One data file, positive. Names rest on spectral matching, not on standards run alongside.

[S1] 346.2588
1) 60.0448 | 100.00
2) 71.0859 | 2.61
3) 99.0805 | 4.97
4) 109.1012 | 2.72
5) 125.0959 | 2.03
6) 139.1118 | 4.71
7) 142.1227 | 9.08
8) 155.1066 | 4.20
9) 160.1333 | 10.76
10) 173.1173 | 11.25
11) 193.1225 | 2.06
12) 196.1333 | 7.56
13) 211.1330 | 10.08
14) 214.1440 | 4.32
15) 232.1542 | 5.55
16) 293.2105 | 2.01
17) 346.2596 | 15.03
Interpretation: C18H36NO5+ fits the precursor and fragments; [M+H]+ of C18H35NO5. Structure not assigned. Elutes at 3.8 min.
Peak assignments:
346.2596 = C18H36NO5+ (precursor)
232.1542 = C11H22NO4+ (C7H14O lost)
214.1440 = C11H20NO3+ (C7H16O2 lost)
173.1173 = C9H17O3+ (C9H19NO2 lost)
160.1333 = C8H18NO2+ (C10H18O3 lost)
155.1066 = C9H15O2+ (C9H21NO3 lost)
142.1227 = C8H16NO+
139.1118 = C9H15O+
99.0805 = C6H11O+
60.0448 = C2H6NO+

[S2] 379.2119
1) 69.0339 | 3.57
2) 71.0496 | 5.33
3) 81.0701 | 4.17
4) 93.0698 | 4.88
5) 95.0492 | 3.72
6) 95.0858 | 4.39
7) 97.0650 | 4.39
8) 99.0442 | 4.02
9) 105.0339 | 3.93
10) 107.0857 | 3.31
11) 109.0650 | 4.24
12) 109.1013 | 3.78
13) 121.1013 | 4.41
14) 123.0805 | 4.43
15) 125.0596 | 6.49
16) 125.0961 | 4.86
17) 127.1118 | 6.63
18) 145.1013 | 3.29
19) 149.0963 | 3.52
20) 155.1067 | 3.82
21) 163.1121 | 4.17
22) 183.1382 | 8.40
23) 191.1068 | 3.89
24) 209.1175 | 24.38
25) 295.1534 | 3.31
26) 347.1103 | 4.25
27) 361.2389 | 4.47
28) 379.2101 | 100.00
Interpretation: The ion is best explained as C21H31O6+. Elutes at 3.6 min.
Peak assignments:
379.2101 = C21H31O6+ (precursor)
295.1534 = C16H23O5+ (C5H8O lost)
209.1175 = C12H17O3+ (C9H14O3 lost)
191.1068 = C12H15O2+ (C9H16O4 lost)
183.1382 = C11H19O2+ (C10H12O4 lost)
163.1121 = C11H15O+
155.1067 = C9H15O2+
149.0963 = C10H13O+
145.1013 = C11H13+
127.1118 = C8H15O+
125.0961 = C8H13O+
125.0596 = C7H9O2+
123.0805 = C8H11O+
121.1013 = C9H13+
109.1013 = C8H13+
109.0650 = C7H9O+
107.0857 = C8H11+
105.0339 = C7H5O+
99.0442 = C5H7O2+
97.0650 = C6H9O+
95.0858 = C7H11+
95.0492 = C6H7O+
93.0698 = C7H9+
81.0701 = C6H9+
71.0496 = C4H7O+
69.0339 = C4H5O+

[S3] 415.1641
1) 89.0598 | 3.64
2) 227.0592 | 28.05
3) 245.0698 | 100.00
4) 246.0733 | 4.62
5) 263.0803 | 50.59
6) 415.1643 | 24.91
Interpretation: No annotation. Elutes at 3.3 min.

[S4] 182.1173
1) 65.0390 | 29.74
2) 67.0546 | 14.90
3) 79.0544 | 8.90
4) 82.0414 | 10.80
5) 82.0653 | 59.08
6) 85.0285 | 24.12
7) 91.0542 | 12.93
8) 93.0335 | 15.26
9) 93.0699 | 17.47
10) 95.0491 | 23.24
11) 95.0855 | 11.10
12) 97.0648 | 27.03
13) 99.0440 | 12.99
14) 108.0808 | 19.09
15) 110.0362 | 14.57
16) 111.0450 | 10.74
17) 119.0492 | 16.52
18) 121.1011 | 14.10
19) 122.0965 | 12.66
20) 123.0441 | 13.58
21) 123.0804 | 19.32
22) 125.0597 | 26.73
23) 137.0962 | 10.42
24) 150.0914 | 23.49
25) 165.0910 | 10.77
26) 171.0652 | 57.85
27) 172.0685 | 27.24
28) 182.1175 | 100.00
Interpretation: Composition C10H16NO2+; not identified further. Elutes at 3.1 min.
Peak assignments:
182.1175 = C10H16NO2+ (precursor)
165.0910 = C10H13O2+ (NH3 lost)
150.0914 = C9H12NO+ (CH4O lost)
137.0962 = C9H13O+ (CH3NO lost)
125.0597 = C7H9O2+ (C3H7N lost)
123.0804 = C8H11O+ (C2H5NO lost)
123.0441 = C7H7O2+ (C3H9N lost)
122.0965 = C8H12N+ (C2H4O2 lost)
121.1011 = C9H13+ (CH3NO2 lost)
119.0492 = C8H7O+ (C2H9NO lost)
111.0450 = C6H7O2+ (C4H9N lost)
110.0362 = C6H6O2+•
108.0808 = C7H10N+ (C3H6O2 lost)
99.0440 = C5H7O2+ (C5H9N lost)
97.0648 = C6H9O+ (C4H7NO lost)
95.0855 = C7H11+ (C3H5NO2 lost)
95.0491 = C6H7O+ (C4H9NO lost)
93.0699 = C7H9+ (C3H7NO2 lost)
93.0335 = C6H5O+ (C4H11NO lost)
91.0542 = C7H7+ (C3H9NO2 lost)
85.0285 = C4H5O2+ (C6H11N lost)
82.0653 = C5H8N+ (C5H8O2 lost)
79.0544 = C6H7+ (C4H9NO2 lost)
67.0546 = C5H7+ (C5H9NO2 lost)
65.0390 = C5H5+ (C5H11NO2 lost)

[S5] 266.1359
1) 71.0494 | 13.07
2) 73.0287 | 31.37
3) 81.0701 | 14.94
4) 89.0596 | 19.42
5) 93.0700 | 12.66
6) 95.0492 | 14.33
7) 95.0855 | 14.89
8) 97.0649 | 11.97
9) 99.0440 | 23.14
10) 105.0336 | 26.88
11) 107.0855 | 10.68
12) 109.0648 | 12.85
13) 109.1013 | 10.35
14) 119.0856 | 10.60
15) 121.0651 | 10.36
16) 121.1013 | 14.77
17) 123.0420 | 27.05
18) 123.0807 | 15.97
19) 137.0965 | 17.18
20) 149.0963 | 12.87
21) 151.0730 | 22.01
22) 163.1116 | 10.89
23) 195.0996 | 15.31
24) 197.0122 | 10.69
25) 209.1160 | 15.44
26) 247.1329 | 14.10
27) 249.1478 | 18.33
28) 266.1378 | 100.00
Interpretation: Composition C12H21NNaO4+; not identified further. This ion alone may not settle the call. Elutes at 3.7 min.
Peak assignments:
266.1378 = C12H21NNaO4+ (precursor)
195.0996 = C9H16NaO3+ (C3H5NO lost)
163.1116 = C11H15O+ (CH6NNaO3 lost)
151.0730 = C7H12NaO2+ (C5H9NO2 lost)
149.0963 = C10H13O+ (C2H8NNaO3 lost)
137.0965 = C9H13O+ (C3H8NNaO3 lost)
123.0807 = C8H11O+ (C4H10NNaO3 lost)
123.0420 = C5H8NaO2+ (C7H13NO2 lost)
121.1013 = C9H13+ (C3H8NNaO4 lost)
121.0651 = C8H9O+ (C4H12NNaO3 lost)
119.0856 = C9H11+ (C3H10NNaO4 lost)
109.1013 = C8H13+ (C4H8NNaO4 lost)
109.0648 = C7H9O+ (C5H12NNaO3 lost)
107.0855 = C8H11+ (C4H10NNaO4 lost)
105.0336 = C7H5O+ (C5H16NNaO3 lost)
99.0440 = C5H7O2+ (C7H14NNaO2 lost)
97.0649 = C6H9O+ (C6H12NNaO3 lost)
95.0855 = C7H11+ (C5H10NNaO4 lost)
95.0492 = C6H7O+ (C6H14NNaO3 lost)
93.0700 = C7H9+ (C5H12NNaO4 lost)
89.0596 = C4H9O2+ (C8H12NNaO2 lost)
81.0701 = C6H9+ (C6H12NNaO4 lost)
73.0287 = C3H5O2+ (C9H16NNaO2 lost)
71.0494 = C4H7O+ (C8H14NNaO3 lost)

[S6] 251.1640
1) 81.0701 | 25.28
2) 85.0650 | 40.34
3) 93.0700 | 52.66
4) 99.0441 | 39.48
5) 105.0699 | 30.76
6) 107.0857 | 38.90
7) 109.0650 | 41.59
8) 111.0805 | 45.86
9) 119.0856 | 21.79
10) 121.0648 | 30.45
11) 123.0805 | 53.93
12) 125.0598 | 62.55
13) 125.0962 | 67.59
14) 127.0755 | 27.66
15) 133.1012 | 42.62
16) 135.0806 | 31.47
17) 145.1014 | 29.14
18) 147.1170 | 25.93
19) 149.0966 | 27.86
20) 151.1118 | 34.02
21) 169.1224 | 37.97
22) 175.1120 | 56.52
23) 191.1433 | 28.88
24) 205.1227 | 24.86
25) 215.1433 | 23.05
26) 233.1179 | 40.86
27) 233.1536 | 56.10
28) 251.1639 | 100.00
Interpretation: Likely formula C15H22O3 ([M+H]+, ion C15H23O3+). Elutes at 3.2 min.
Peak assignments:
251.1639 = C15H23O3+ (precursor)
233.1536 = C15H21O2+ (H2O lost)
215.1433 = C15H19O+ (2 H2O lost)
205.1227 = C13H17O2+ (C2H6O lost)
191.1433 = C13H19O+ (C2H4O2 lost)
175.1120 = C12H15O+ (C3H8O2 lost)
169.1224 = C10H17O2+ (C5H6O lost)
151.1118 = C10H15O+ (C5H8O2 lost)
149.0966 = C10H13O+ (C5H10O2 lost)
147.1170 = C11H15+ (C4H8O3 lost)
145.1014 = C11H13+ (C4H10O3 lost)
135.0806 = C9H11O+ (C6H12O2 lost)
133.1012 = C10H13+ (C5H10O3 lost)
127.0755 = C7H11O2+ (C8H12O lost)
125.0962 = C8H13O+ (C7H10O2 lost)
125.0598 = C7H9O2+ (C8H14O lost)
123.0805 = C8H11O+ (C7H12O2 lost)
121.0648 = C8H9O+ (C7H14O2 lost)
119.0856 = C9H11+ (C6H12O3 lost)
111.0805 = C7H11O+ (C8H12O2 lost)
109.0650 = C7H9O+ (C8H14O2 lost)
107.0857 = C8H11+ (C7H12O3 lost)
105.0699 = C8H9+ (C7H14O3 lost)
99.0441 = C5H7O2+ (C10H16O lost)
93.0700 = C7H9+ (C8H14O3 lost)
85.0650 = C5H9O+ (C10H14O2 lost)
81.0701 = C6H9+ (C9H14O3 lost)

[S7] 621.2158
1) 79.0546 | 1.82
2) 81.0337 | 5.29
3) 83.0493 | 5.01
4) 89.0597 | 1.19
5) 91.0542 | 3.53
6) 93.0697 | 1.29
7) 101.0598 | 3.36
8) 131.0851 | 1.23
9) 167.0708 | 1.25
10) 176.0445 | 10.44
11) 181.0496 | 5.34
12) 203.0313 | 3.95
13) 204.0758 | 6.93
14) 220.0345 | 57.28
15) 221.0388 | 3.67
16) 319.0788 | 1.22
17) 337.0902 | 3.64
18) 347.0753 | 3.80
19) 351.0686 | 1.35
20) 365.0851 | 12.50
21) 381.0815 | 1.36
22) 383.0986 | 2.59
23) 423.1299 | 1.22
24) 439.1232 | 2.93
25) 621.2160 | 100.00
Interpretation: Likely formula C28H38O14 ([M+Na]+, ion C28H38NaO14+). Elutes at 3.2 min.
Possible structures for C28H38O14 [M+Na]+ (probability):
COc1cc(C(=O)OCC2OC(OC(C=CC3(O)C4(C)COC3(C)CC(=O)C4)CO)C(O)C(O)C2O)cc(OC)c1O (in silico): 6%
COc1cc(CCCO)ccc1OC(CO)COC1OC(COC(=O)c2cc(OC)c(O)c(OC)c2)C(O)C(O)C1O (in silico): 6%
none of these: 88%
Peak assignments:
621.2160 = C28H38NaO14+ (precursor)
439.1232 = C20H23O11+ (C8H15NaO3 lost)
383.0986 = C17H19O10+
365.0851 = C15H18NaO9+
337.0902 = C14H18NaO8+
220.0345 = C9H9NaO5+•
204.0758 = C10H13NaO3+•
203.0313 = C9H8NaO4+
181.0496 = C9H9O4+
176.0445 = C8H9NaO3+•
101.0598 = C5H9O2+
91.0542 = C7H7+
83.0493 = C5H7O+
81.0337 = C5H5O+

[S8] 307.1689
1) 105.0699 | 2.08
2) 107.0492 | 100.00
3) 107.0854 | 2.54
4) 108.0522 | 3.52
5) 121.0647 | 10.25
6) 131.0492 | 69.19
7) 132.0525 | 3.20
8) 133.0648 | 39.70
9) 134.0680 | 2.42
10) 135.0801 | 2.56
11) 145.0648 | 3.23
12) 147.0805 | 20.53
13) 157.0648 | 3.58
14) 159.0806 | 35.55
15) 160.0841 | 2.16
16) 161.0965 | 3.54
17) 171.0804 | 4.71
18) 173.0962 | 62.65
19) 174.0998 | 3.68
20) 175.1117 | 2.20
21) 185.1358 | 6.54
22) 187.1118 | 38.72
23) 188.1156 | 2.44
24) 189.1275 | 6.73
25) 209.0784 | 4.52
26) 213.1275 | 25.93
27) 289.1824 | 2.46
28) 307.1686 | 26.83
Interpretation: Composition C21H23O2+; not identified further. Elutes at 3.8 min.
Peak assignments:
307.1686 = C21H23O2+ (precursor)
213.1275 = C15H17O+ (C6H6O lost)
189.1275 = C13H17O+ (C8H6O lost)
187.1118 = C13H15O+ (C8H8O lost)
173.0962 = C12H13O+ (C9H10O lost)
171.0804 = C12H11O+ (C9H12O lost)
159.0806 = C11H11O+ (C10H12O lost)
147.0805 = C10H11O+ (C11H12O lost)
133.0648 = C9H9O+ (C12H14O lost)
131.0492 = C9H7O+ (C12H16O lost)
121.0647 = C8H9O+ (C13H14O lost)
107.0492 = C7H7O+

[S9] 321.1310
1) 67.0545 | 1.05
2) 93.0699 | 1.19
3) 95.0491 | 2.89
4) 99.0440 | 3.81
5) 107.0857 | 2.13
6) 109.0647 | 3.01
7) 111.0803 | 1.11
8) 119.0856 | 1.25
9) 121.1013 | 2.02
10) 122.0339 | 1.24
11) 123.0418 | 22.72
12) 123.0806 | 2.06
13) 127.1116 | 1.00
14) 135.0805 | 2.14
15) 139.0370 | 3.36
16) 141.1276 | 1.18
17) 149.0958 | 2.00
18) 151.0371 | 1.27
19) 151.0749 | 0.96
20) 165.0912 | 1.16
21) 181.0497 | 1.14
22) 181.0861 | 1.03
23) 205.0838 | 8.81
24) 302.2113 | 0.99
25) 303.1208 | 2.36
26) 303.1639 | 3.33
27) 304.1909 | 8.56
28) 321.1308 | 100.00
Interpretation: Likely formula C15H22O6 ([M+Na]+, ion C15H22NaO6+). Elutes at 3.2 min.
Peak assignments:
321.1308 = C15H22NaO6+ (precursor)
303.1208 = C15H20NaO5+ (H2O lost)
205.0838 = C10H14NaO3+ (C5H8O3 lost)
181.0861 = C10H13O3+ (C5H9NaO3 lost)
181.0497 = C9H9O4+ (C6H13NaO2 lost)
165.0912 = C10H13O2+ (C5H9NaO4 lost)
151.0749 = C9H11O2+ (C6H11NaO4 lost)
151.0371 = C6H8NaO3+ (C9H14O3 lost)
149.0958 = C10H13O+ (C5H9NaO5 lost)
141.1276 = C9H17O+ (C6H5NaO5 lost)
139.0370 = C5H8NaO3+ (C10H14O3 lost)
135.0805 = C9H11O+ (C6H11NaO5 lost)
127.1116 = C8H15O+ (C7H7NaO5 lost)
123.0806 = C8H11O+ (C7H11NaO5 lost)
123.0418 = C5H8NaO2+ (C10H14O4 lost)
121.1013 = C9H13+
119.0856 = C9H11+
111.0803 = C7H11O+
109.0647 = C7H9O+
107.0857 = C8H11+
99.0440 = C5H7O2+
95.0491 = C6H7O+
93.0699 = C7H9+
67.0545 = C5H7+

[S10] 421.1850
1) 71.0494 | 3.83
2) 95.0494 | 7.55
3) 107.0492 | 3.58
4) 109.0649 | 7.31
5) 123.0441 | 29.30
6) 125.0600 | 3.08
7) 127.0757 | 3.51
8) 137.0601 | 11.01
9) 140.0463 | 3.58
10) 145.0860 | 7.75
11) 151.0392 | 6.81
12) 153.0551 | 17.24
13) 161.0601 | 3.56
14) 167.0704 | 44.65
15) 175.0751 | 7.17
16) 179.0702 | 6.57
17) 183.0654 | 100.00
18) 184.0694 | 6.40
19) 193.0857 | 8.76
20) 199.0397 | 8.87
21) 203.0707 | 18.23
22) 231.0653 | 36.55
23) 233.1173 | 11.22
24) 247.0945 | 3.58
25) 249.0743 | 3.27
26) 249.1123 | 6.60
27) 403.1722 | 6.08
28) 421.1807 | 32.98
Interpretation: Likely formula C22H28O8 ([M+H]+, ion C22H29O8+). Elutes at 3.3 min.
Possible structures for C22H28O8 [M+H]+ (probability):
COc1cc(CC2COCC2Cc2cc(OC)c(O)c(OC)c2O)cc(OC)c1O (in silico): 16%
none of these: 84%
Peak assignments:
249.1123 = C14H17O4+ (C8H12O4 lost)
233.1173 = C14H17O3+ (C8H12O5 lost)
231.0653 = C13H11O4+ (C9H18O4 lost)
203.0707 = C12H11O3+
199.0397 = C12H7O3+
193.0857 = C11H13O3+
183.0654 = C9H11O4+
179.0702 = C10H11O3+
175.0751 = C11H11O2+
167.0704 = C9H11O3+
153.0551 = C8H9O3+
151.0392 = C8H7O3+
145.0860 = C7H13O3+
137.0601 = C8H9O2+
123.0441 = C7H7O2+
109.0649 = C7H9O+
95.0494 = C6H7O+

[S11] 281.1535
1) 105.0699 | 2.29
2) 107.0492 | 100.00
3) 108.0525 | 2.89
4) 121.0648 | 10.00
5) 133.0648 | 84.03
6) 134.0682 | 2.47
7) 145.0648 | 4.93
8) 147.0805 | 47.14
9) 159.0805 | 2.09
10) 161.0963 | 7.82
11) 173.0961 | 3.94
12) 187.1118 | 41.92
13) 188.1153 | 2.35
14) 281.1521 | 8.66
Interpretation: Composition C19H21O2+; not identified further. Elutes at 3.3 min.
Peak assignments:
281.1521 = C19H21O2+ (precursor)
187.1118 = C13H15O+ (C6H6O lost)
161.0963 = C11H13O+ (C8H8O lost)
147.0805 = C10H11O+ (C9H10O lost)
145.0648 = C10H9O+ (C9H12O lost)
133.0648 = C9H9O+ (C10H12O lost)
121.0648 = C8H9O+ (C11H12O lost)
107.0492 = C7H7O+ (C12H14O lost)

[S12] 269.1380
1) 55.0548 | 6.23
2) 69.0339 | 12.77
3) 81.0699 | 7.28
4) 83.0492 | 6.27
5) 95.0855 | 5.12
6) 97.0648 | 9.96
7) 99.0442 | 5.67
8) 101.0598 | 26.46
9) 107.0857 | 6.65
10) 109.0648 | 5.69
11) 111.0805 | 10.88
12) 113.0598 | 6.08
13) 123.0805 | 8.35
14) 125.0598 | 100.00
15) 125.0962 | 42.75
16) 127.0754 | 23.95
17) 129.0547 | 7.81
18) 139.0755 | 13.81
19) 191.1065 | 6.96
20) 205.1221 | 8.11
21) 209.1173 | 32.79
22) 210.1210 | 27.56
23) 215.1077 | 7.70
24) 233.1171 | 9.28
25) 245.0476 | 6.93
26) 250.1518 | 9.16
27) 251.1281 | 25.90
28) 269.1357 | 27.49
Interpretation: Composition C14H21O5+; not identified further. Elutes at 3.2 min.
Peak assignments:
269.1357 = C14H21O5+ (precursor)
251.1281 = C14H19O4+ (H2O lost)
233.1171 = C14H17O3+ (2 H2O lost)
215.1077 = C14H15O2+ (3 H2O lost)
209.1173 = C12H17O3+ (C2H4O2 lost)
205.1221 = C13H17O2+ (CH2O2 + H2O lost)
191.1065 = C12H15O2+ (C2H6O3 lost)
139.0755 = C8H11O2+ (C6H10O3 lost)
129.0547 = C6H9O3+ (C8H12O2 lost)
127.0754 = C7H11O2+ (C7H10O3 lost)
125.0962 = C8H13O+ (C6H8O4 lost)
125.0598 = C7H9O2+ (C7H12O3 lost)
123.0805 = C8H11O+ (C6H10O4 lost)
113.0598 = C6H9O2+ (C8H12O3 lost)
111.0805 = C7H11O+ (C7H10O4 lost)
109.0648 = C7H9O+ (C7H12O4 lost)
107.0857 = C8H11+ (C6H10O5 lost)
101.0598 = C5H9O2+ (C9H12O3 lost)
99.0442 = C5H7O2+ (C9H14O3 lost)
97.0648 = C6H9O+ (C8H12O4 lost)
95.0855 = C7H11+ (C7H10O5 lost)
83.0492 = C5H7O+ (C9H14O4 lost)
81.0699 = C6H9+ (C8H12O5 lost)
69.0339 = C4H5O+
55.0548 = C4H7+

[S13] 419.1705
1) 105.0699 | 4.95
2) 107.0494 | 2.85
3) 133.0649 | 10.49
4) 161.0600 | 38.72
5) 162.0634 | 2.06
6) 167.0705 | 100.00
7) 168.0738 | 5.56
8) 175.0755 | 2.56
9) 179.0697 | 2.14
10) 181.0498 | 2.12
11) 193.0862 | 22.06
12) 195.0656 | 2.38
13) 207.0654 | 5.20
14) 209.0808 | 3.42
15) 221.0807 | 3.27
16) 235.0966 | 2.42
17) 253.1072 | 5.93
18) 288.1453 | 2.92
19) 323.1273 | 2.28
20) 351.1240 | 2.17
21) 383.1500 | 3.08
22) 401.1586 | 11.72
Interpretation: Likely formula C22H26O8 ([M+H]+, ion C22H27O8+). Likely class: Furanoid lignans. Elutes at 3.4 min.
Possible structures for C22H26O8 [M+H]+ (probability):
3,4-bis[(4-hydroxy-3,5-dimethoxyphenyl)methyl]oxolan-2-one, COc1cc(CC2COC(=O)C2Cc2cc(OC)c(O)c(OC)c2)cc(OC)c1O (in silico): 11%
none of these: 89%
Peak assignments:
401.1586 = C22H25O7+ (H2O lost)
253.1072 = C13H17O5+ (C9H10O3 lost)
207.0654 = C11H11O4+
193.0862 = C11H13O3+
167.0705 = C9H11O3+
161.0600 = C10H9O2+
133.0649 = C9H9O+
105.0699 = C8H9+

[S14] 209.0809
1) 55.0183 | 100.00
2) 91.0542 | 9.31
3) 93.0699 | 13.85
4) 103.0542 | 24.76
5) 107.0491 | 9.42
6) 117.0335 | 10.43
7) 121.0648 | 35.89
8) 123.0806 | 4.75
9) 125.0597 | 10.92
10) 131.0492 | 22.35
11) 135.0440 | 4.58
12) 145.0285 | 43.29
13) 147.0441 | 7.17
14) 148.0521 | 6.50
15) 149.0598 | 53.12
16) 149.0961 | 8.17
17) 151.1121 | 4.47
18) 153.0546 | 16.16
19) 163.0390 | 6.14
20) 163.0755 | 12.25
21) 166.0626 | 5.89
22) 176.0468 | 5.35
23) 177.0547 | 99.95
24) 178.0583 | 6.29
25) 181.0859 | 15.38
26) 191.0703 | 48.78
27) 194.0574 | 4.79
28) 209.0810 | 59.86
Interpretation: Neutral formula C11H12O4 ([M+H]+); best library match Sinapaldehyde, SMILES COc1cc(C=CC=O)cc(OC)c1O. Elutes at 3.2 min.
Peak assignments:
209.0810 = C11H13O4+ (precursor)
191.0703 = C11H11O3+ (H2O lost)
177.0547 = C10H9O3+ feruloyl acylium
153.0546 = C8H9O3+ (piece *c1cc(OC)c(O)c(OC)c1)
149.0598 = C9H9O2+ (C2H4O2 lost)
147.0441 = C9H7O2+ coumaroyl acylium
145.0285 = C9H5O2+ (C2H8O2 lost)
131.0492 = C9H7O+ (C2H6O3 lost)
121.0648 = C8H9O+ (C3H4O3 lost)
117.0335 = C8H5O+ (C3H8O3 lost)
107.0491 = C7H7O+ (C4H6O3 lost)
103.0542 = C8H7+ (C3H6O4 lost)
93.0699 = C7H9+ (C4H4O4 lost)
91.0542 = C7H7+ benzyl/tropylium
55.0183 = C3H3O+ (C8H10O3 lost)

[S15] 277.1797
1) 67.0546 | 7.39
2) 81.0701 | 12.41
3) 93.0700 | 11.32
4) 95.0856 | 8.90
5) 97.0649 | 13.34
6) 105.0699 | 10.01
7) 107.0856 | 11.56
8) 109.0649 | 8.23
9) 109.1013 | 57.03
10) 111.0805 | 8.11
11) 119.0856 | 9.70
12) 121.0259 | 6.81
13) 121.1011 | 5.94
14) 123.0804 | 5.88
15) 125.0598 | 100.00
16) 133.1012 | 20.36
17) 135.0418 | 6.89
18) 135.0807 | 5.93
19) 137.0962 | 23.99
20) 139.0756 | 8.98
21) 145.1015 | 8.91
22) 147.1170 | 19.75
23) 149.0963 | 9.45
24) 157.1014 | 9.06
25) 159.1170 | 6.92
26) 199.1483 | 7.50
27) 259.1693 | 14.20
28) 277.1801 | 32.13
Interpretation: Composition C17H25O3+; not identified further. Elutes at 3.5 min.
Peak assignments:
277.1801 = C17H25O3+ (precursor)
259.1693 = C17H23O2+ (H2O lost)
199.1483 = C15H19+ (C2H6O3 lost)
159.1170 = C12H15+ (C5H10O3 lost)
157.1014 = C12H13+ (C5H12O3 lost)
149.0963 = C10H13O+ (C7H12O2 lost)
147.1170 = C11H15+ (C6H10O3 lost)
145.1015 = C11H13+ (C6H12O3 lost)
139.0756 = C8H11O2+ (C9H14O lost)
137.0962 = C9H13O+ (C8H12O2 lost)
135.0807 = C9H11O+ (C8H14O2 lost)
133.1012 = C10H13+ (C7H12O3 lost)
125.0598 = C7H9O2+ (C10H16O lost)
123.0804 = C8H11O+ (C9H14O2 lost)
121.1011 = C9H13+ (C8H12O3 lost)
119.0856 = C9H11+ (C8H14O3 lost)
111.0805 = C7H11O+ (C10H14O2 lost)
109.1013 = C8H13+ (C9H12O3 lost)
109.0649 = C7H9O+ (C10H16O2 lost)
107.0856 = C8H11+ (C9H14O3 lost)
105.0699 = C8H9+ (C9H16O3 lost)
97.0649 = C6H9O+ (C11H16O2 lost)
95.0856 = C7H11+ (C10H14O3 lost)
93.0700 = C7H9+ (C10H16O3 lost)
81.0701 = C6H9+ (C11H16O3 lost)
67.0546 = C5H7+

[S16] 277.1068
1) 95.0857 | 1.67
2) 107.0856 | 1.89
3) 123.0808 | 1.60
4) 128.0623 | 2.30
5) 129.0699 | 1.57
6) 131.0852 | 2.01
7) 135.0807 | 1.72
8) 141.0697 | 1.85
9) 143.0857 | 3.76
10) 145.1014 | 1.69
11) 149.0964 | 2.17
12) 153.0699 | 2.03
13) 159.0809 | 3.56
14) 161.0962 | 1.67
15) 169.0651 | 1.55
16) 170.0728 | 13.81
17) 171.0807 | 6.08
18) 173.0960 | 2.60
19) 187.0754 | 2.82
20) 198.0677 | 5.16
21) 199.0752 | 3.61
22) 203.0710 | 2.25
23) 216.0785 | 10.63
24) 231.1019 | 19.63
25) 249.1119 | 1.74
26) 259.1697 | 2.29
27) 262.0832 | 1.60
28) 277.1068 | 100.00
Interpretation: Likely formula C15H16O5 ([M+H]+, ion C15H17O5+). Elutes at 3.3 min.
Peak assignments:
277.1068 = C15H17O5+ (precursor)
249.1119 = C14H17O4+ (CO lost)
231.1019 = C14H15O3+ (CH2O2 lost)
216.0785 = C13H12O3+•
203.0710 = C12H11O3+ (C3H6O2 lost)
199.0752 = C13H11O2+ (C2H6O3 lost)
198.0677 = C13H10O2+•
187.0754 = C12H11O2+ (C3H6O3 lost)
173.0960 = C12H13O+ (C3H4O4 lost)
171.0807 = C12H11O+ (C3H6O4 lost)
170.0728 = C12H10O+•
169.0651 = C12H9O+ (C3H8O4 lost)
161.0962 = C11H13O+ (C4H4O4 lost)
159.0809 = C11H11O+ (C4H6O4 lost)
153.0699 = C12H9+ (C3H8O5 lost)
149.0964 = C10H13O+ (C5H4O4 lost)
145.1014 = C11H13+ (C4H4O5 lost)
143.0857 = C11H11+ (C4H6O5 lost)
141.0697 = C11H9+ (C4H8O5 lost)
135.0807 = C9H11O+ (C6H6O4 lost)
131.0852 = C10H11+ (C5H6O5 lost)
129.0699 = C10H9+ (C5H8O5 lost)
128.0623 = C10H8+•
123.0808 = C8H11O+ (C7H6O4 lost)
107.0856 = C8H11+ (C7H6O5 lost)
95.0857 = C7H11+ (C8H6O5 lost)

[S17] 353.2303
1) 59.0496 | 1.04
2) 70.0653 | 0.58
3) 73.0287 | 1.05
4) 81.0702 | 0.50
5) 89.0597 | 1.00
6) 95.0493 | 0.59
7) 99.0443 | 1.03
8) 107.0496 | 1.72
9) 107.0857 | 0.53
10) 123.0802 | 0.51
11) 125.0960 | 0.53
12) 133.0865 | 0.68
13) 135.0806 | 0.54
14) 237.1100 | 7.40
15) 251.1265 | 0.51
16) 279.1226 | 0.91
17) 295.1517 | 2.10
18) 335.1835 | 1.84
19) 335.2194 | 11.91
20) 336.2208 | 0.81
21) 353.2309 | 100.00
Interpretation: Likely formula C18H34O5 ([M+Na]+, ion C18H34NaO5+). Elutes at 3.4 min.
Peak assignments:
353.2309 = C18H34NaO5+ (precursor)
335.2194 = C18H32NaO4+ (H2O lost)
295.1517 = C14H24NaO5+ (C4H10 lost)
251.1265 = C12H20NaO4+ (C6H14O lost)
237.1100 = C11H18NaO4+ (C7H16O lost)
135.0806 = C9H11O+
125.0960 = C8H13O+
123.0802 = C8H11O+
107.0857 = C8H11+
107.0496 = C7H7O+
99.0443 = C5H7O2+
95.0493 = C6H7O+
81.0702 = C6H9+
73.0287 = C3H5O2+
59.0496 = C3H7O+

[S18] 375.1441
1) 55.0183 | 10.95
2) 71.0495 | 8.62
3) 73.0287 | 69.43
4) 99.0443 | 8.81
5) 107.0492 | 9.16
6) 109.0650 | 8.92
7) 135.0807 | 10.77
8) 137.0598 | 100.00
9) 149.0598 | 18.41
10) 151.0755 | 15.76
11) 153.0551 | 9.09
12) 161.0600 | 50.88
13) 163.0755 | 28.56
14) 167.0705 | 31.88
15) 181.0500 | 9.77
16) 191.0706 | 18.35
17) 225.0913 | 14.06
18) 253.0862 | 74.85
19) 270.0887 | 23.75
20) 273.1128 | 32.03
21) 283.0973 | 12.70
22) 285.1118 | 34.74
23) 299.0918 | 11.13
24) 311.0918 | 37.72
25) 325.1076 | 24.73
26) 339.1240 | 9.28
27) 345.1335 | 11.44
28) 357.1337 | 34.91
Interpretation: Composition C20H23O7+; not identified further. Elutes at 3.3 min.
Peak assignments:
357.1337 = C20H21O6+ (H2O lost)
345.1335 = C19H21O6+ (CH2O lost)
339.1240 = C20H19O5+ (2 H2O lost)
325.1076 = C19H17O5+ (CH6O2 lost)
311.0918 = C18H15O5+ (C2H8O2 lost)
299.0918 = C17H15O5+ (C3H8O2 lost)
285.1118 = C17H17O4+ (C3H6O3 lost)
283.0973 = C17H15O4+ (C3H8O3 lost)
273.1128 = C16H17O4+ (C4H6O3 lost)
270.0887 = C16H14O4+•
253.0862 = C16H13O3+ (C4H10O4 lost)
225.0913 = C15H13O2+ (C5H10O5 lost)
191.0706 = C11H11O3+ (C9H12O4 lost)
181.0500 = C9H9O4+ (C11H14O3 lost)
167.0705 = C9H11O3+
163.0755 = C10H11O2+
161.0600 = C10H9O2+
153.0551 = C8H9O3+
151.0755 = C9H11O2+
149.0598 = C9H9O2+
137.0598 = C8H9O2+
135.0807 = C9H11O+
109.0650 = C7H9O+
107.0492 = C7H7O+
99.0443 = C5H7O2+
73.0287 = C3H5O2+
71.0495 = C4H7O+
55.0183 = C3H3O+

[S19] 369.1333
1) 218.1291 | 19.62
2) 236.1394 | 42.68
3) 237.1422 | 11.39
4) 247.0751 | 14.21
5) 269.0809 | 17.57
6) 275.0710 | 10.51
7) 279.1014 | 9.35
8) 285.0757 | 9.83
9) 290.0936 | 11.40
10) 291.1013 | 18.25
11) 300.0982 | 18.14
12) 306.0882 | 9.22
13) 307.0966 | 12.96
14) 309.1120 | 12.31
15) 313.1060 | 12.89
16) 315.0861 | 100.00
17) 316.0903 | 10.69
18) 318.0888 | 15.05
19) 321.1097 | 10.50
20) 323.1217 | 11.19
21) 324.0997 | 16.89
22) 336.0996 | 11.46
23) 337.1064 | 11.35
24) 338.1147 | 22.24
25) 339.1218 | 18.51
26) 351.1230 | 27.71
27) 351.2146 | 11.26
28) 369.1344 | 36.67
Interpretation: Composition C21H21O6+; not identified further. Elutes at 3.2 min.
Peak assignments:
369.1344 = C21H21O6+ (precursor)
351.1230 = C21H19O5+ (H2O lost)
339.1218 = C20H19O5+ (CH2O lost)
338.1147 = C20H18O5+•
337.1064 = C20H17O5+ (CH4O lost)
336.0996 = C20H16O5+•
324.0997 = C19H16O5+•
318.0888 = C20H14O4+•
315.0861 = C17H15O6+ (C4H6 lost)
313.1060 = C18H17O5+ (C3H4O lost)
309.1120 = C19H17O4+ (C2H4O2 lost)
307.0966 = C19H15O4+ (C2H6O2 lost)
300.0982 = C17H16O5+•
291.1013 = C19H15O3+ (C2H6O3 lost)
290.0936 = C19H14O3+•
285.0757 = C16H13O5+ (C5H8O lost)
279.1014 = C18H15O3+ (C3H6O3 lost)
275.0710 = C18H11O3+ (C3H10O3 lost)
269.0809 = C16H13O4+ (C5H8O2 lost)
247.0751 = C17H11O2+ (C4H10O4 lost)

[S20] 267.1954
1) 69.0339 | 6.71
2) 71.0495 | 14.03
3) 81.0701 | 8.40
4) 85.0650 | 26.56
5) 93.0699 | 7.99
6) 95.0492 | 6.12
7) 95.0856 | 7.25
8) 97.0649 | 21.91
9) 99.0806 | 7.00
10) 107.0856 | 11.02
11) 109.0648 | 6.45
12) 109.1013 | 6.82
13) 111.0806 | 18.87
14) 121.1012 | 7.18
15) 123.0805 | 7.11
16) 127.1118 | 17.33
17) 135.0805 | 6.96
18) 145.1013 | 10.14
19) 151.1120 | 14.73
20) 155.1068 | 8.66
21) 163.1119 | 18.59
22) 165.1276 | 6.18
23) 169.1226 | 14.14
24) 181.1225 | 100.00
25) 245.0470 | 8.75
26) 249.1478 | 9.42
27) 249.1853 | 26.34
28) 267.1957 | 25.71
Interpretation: Composition C16H27O3+; not identified further. Elutes at 3.4 min.
Peak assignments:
267.1957 = C16H27O3+ (precursor)
249.1853 = C16H25O2+ (H2O lost)
181.1225 = C11H17O2+ (C5H10O lost)
169.1226 = C10H17O2+ (C6H10O lost)
165.1276 = C11H17O+ (C5H10O2 lost)
163.1119 = C11H15O+ (C5H12O2 lost)
155.1068 = C9H15O2+ (C7H12O lost)
151.1120 = C10H15O+ (C6H12O2 lost)
145.1013 = C11H13+ (C5H14O3 lost)
135.0805 = C9H11O+ (C7H16O2 lost)
127.1118 = C8H15O+ (C8H12O2 lost)
123.0805 = C8H11O+ (C8H16O2 lost)
121.1012 = C9H13+ (C7H14O3 lost)
111.0806 = C7H11O+ (C9H16O2 lost)
109.1013 = C8H13+ (C8H14O3 lost)
109.0648 = C7H9O+ (C9H18O2 lost)
107.0856 = C8H11+ (C8H16O3 lost)
99.0806 = C6H11O+ (C10H16O2 lost)
97.0649 = C6H9O+ (C10H18O2 lost)
95.0856 = C7H11+ (C9H16O3 lost)
95.0492 = C6H7O+ (C10H20O2 lost)
93.0699 = C7H9+ (C9H18O3 lost)
85.0650 = C5H9O+ (C11H18O2 lost)
81.0701 = C6H9+ (C10H18O3 lost)
71.0495 = C4H7O+ (C12H20O2 lost)
69.0339 = C4H5O+ (C12H22O2 lost)

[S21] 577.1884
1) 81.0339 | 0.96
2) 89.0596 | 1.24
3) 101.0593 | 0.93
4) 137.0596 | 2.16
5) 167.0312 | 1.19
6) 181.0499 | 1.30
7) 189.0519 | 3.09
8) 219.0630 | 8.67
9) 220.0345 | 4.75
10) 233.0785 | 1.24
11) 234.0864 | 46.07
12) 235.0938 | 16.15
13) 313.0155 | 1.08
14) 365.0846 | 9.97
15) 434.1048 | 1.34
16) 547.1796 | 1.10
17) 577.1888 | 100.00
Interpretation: Likely formula C26H34O13 ([M+Na]+, ion C26H34NaO13+). Elutes at 3.1 min.
Possible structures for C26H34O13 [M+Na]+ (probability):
COc1cc(C(=O)OCC2OC(Oc3c(OC)cc(CCCO)cc3OC)C(O)C(O)C2O)cc(OC)c1O (in silico): 20%
none of these: 80%
Peak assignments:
577.1888 = C26H34NaO13+ (precursor)
365.0846 = C15H18NaO9+
235.0938 = C11H16NaO4+
234.0864 = C11H15NaO4+•
220.0345 = C9H9NaO5+•
219.0630 = C10H12NaO4+
189.0519 = C9H10NaO3+
137.0596 = C8H9O2+

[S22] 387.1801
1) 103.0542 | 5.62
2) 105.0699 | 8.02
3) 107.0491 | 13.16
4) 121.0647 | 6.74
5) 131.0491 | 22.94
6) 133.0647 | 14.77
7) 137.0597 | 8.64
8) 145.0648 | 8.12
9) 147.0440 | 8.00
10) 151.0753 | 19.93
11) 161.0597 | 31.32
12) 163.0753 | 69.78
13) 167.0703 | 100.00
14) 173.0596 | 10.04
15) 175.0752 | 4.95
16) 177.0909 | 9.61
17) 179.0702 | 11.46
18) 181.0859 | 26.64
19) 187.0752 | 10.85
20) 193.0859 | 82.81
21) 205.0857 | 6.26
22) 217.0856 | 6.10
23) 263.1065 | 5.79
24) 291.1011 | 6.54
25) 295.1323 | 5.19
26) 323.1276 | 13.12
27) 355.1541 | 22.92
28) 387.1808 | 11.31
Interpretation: Composition C22H27O6+; not identified further. Elutes at 3.1 min.
Possible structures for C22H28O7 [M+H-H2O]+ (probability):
COCC=Cc1ccc(OC(CO)Cc2cc(OC)c(O)c(OC)c2)c(OC)c1 (in silico): 12%
COCC=Cc1ccc(OC(COC)C(O)c2ccc(O)c(OC)c2)c(OC)c1: 8%
none of these: 80%
Peak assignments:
387.1808 = C22H27O6+ (precursor)
355.1541 = C21H23O5+ (CH4O lost)
323.1276 = C20H19O4+ (C2H8O2 lost)
295.1323 = C19H19O3+ (C3H8O3 lost)
291.1011 = C19H15O3+ (C3H12O3 lost)
217.0856 = C13H13O3+ (C9H14O3 lost)
205.0857 = C12H13O3+ (C10H14O3 lost)
193.0859 = C11H13O3+ (C11H14O3 lost)
187.0752 = C12H11O2+
181.0859 = C10H13O3+
179.0702 = C10H11O3+
177.0909 = C11H13O2+
175.0752 = C11H11O2+
173.0596 = C11H9O2+
167.0703 = C9H11O3+
163.0753 = C10H11O2+
161.0597 = C10H9O2+
151.0753 = C9H11O2+
147.0440 = C9H7O2+
145.0648 = C10H9O+
137.0597 = C8H9O2+
133.0647 = C9H9O+
131.0491 = C9H7O+
121.0647 = C8H9O+
107.0491 = C7H7O+
105.0699 = C8H9+
103.0542 = C8H7+

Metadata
Acquired on: Q Exactive
Run details: method: C18 RP-UHPLC Q Exactive positive; run type: blank
Data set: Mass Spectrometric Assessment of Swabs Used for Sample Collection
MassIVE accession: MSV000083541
